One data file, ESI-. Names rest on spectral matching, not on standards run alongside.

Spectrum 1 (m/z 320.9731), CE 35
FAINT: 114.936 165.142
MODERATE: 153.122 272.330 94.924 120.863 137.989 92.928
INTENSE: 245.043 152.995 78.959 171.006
Unknown. It comes off at 256 s.

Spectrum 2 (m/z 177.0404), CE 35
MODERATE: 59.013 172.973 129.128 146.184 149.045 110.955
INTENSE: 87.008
Ion C6H9O6-, likely [M-H]- of C6H10O6; structure open. It comes off at 247 s.
Annotated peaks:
  m/z 149.045 C5H9O5- (loss of CO)
  m/z 87.008 C3H3O3- (loss of C3H6O3)
  m/z 59.013 C2H3O2-
Structure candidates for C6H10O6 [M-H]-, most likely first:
  2-keto-3-deoxy-d-gluconic acid, O=C(O)C(=O)CC(O)C(O)CO, p=0.47
  Glucosone, O=CC(=O)C(O)C(O)C(O)CO, p=0.15
  2,4-dihydroxy-5-(hydroxymethyl)oxolane-2-carboxylic acid, O=C(O)C1(O)CC(O)C(CO)O1, p=0.06
  something else, p=0.32

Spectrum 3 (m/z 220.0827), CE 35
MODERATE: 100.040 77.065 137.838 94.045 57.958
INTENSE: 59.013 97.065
Ion C8H14NO6-, likely [M-H]- of C8H15NO6; structure open. It comes off at 283 s.
Annotated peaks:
  m/z 100.040 C4H6NO2-
  m/z 97.065 C6H9O-
  m/z 59.013 C2H3O2-
Structure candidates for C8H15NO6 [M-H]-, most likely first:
  N-acetylglucosamine, CC(=O)NC1C(O)OC(CO)C(O)C1O, p=0.26
  N-Acetyl-D-Mannosamine, CC(=O)NC(C=O)C(O)C(O)C(O)CO, p=0.04
  something else, p=0.70

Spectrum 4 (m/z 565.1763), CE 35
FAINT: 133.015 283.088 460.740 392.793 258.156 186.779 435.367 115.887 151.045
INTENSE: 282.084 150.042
Composition C20H25N10O10-; not identified further. It comes off at 294 s.
Annotated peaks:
  m/z 150.042 C5H4N5O-

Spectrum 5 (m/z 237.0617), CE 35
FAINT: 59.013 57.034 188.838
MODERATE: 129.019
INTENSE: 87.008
Composition C8H13O8-; not identified further. It comes off at 300 s.
Annotated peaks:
  m/z 129.019 C5H5O4-
  m/z 87.008 C3H3O3-
  m/z 59.013 C2H3O2-
  m/z 57.034 C3H5O-
Structure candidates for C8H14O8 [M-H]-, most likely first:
  3-Deoxy-manno-oct-2-ulosonic acid, O=C(O)C1(O)CC(O)C(O)C(C(O)CO)O1, p=0.31
  O=C(O)C(=O)CC(O)C(O)C(O)C(O)CO, p=0.25
  something else, p=0.44

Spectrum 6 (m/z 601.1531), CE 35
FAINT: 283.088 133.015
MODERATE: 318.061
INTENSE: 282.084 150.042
Composition C20H26ClN10O10-; not identified further. Another ion of the same compound would help confirm this. It comes off at 298 s.
Annotated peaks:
  m/z 150.042 C5H4N5O-

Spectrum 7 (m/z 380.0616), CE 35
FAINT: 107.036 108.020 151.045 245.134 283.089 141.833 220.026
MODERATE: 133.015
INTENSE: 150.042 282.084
Best formula C10H16N5O9P as [M-H]-; not identified further. It comes off at 291 s.
Annotated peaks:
  m/z 282.084 C10H12N5O5- (loss of H3PO4)
  m/z 150.042 C5H4N5O-

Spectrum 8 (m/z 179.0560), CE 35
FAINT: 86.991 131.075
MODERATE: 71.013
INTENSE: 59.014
Composition C6H11O6-; not identified further. Possibly formed in the source. It comes off at 295 s.
Annotated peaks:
  m/z 71.013 C3H3O2-
  m/z 59.014 C2H3O2-

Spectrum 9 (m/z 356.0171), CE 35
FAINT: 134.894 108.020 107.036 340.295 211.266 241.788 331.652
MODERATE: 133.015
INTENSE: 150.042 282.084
No annotation. It comes off at 300 s.

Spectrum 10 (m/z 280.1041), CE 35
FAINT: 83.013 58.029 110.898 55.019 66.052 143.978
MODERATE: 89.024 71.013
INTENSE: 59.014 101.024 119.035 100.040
Composition C10H18NO8-; not identified further. It comes off at 285 s.
Annotated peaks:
  m/z 119.035 C4H7O4-
  m/z 101.024 C4H5O3-
  m/z 100.040 C4H6NO2-
  m/z 89.024 C3H5O3-
  m/z 83.013 C4H3O2-
  m/z 71.013 C3H3O2-
  m/z 59.014 C2H3O2-
  m/z 58.029 C2H4NO-

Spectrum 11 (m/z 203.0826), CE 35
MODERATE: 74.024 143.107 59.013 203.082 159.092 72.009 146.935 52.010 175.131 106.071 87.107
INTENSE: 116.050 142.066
Formula C11H12N2O2, ion [M-H]-. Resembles Tryptophan (NC(Cc1c[nH]c2ccccc12)C(=O)O) but not peak for peak; possibly an isomer. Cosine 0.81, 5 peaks. It comes off at 283 s.
Annotated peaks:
  m/z 203.082 precursor
  m/z 159.092 C10H11N2- (loss of CO2)
  m/z 142.066 C10H8N- (loss of CH3NO2)
  m/z 116.050 C8H6N- (loss of C3H5NO2)
  m/z 74.024 C2H4NO2-
  m/z 72.009 C2H2NO2-

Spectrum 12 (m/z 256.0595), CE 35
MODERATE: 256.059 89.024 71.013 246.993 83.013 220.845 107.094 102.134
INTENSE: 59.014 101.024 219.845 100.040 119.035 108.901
Ion C8H15ClNO6-, likely [M+Cl]- of C8H15NO6; structure open. It comes off at 282 s.
Annotated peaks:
  m/z 256.059 precursor
  m/z 119.035 C4H7O4-
  m/z 101.024 C4H5O3-
  m/z 100.040 C4H6NO2-
  m/z 89.024 C3H5O3-
  m/z 83.013 C4H3O2-
  m/z 71.013 C3H3O2-
  m/z 59.014 C2H3O2-
Structure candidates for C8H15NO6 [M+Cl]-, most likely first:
  N-acetylglucosamine, CC(=O)NC1C(O)OC(CO)C(O)C1O, p=0.30
  N-Acetyl-D-Mannosamine, CC(=O)NC(C=O)C(O)C(O)C(O)CO, p=0.09
  something else, p=0.61

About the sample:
Source: Vibrio cholerae
MS platform: Thermo Fusion Orbitrap
Study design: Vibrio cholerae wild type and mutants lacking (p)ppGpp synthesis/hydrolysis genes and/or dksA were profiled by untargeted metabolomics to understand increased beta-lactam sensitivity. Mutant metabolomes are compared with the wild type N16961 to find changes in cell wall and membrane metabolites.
Material: bacterial cells
Method: hilic neg
Strain: N16961 background
Study: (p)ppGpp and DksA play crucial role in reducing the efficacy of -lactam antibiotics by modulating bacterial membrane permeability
